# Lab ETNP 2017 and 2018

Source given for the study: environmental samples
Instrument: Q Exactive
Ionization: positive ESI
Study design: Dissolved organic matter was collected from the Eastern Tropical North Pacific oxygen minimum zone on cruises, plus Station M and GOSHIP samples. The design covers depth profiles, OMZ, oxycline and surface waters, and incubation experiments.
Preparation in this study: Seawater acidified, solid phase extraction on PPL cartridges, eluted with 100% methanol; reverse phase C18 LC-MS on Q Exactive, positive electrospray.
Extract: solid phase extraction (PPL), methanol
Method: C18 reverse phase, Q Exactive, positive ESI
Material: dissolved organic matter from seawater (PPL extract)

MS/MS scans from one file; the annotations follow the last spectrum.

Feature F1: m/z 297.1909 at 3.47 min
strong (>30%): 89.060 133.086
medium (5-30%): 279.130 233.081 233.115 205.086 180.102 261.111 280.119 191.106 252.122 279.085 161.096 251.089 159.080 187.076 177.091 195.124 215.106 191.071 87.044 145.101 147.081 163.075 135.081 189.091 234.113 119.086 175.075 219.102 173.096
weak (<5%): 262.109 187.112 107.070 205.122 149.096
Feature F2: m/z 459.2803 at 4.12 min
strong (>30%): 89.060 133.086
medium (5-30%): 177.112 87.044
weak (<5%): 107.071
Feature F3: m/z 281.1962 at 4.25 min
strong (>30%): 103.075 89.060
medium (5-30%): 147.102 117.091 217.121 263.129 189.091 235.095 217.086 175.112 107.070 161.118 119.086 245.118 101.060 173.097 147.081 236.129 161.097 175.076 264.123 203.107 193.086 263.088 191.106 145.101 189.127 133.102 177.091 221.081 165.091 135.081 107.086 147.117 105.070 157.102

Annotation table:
F1 (297.1909): Ion C13H29O7+, likely [M+H]+ of C13H28O7; structure open. (p = 0.91).
Assigned peaks: 87.044: C4H7O2+; 89.060: C4H9O2+; 107.070: C4H11O3+; 119.086: C9H11+; 133.086: C6H13O3+; 135.081: C9H11O+; 145.101: C11H13+; 147.081: C10H11O+; 149.096: C10H13O+; 159.080: C11H11O+; 161.096: C11H13O+; 163.075: C10H11O2+; 195.124: C8H19O5+
F2 (459.2803): Ion formula C20H43O11+; adduct and structure open. (p = 0.99).
Assigned peaks: 87.044: C4H7O2+; 89.060: C4H9O2+; 133.086: C6H13O3+; 177.112: C8H17O4+
F3 (281.1962): Ion C13H29O6+, likely [M+H]+ of C13H28O6; structure open. (p = 0.97).
Assigned peaks: 89.060: C4H9O2+; 101.060: C5H9O2+; 103.075: C5H11O2+; 105.070: C8H9+; 107.070: C4H11O3+; 107.086: C8H11+; 117.091: C6H13O2+; 119.086: C9H11+; 133.102: C10H13+; 135.081: C9H11O+; 145.101: C11H13+; 147.081: C10H11O+; 147.102: C7H15O3+; 147.117: C11H15+; 161.118: C8H17O3+; 165.091: C10H13O2+
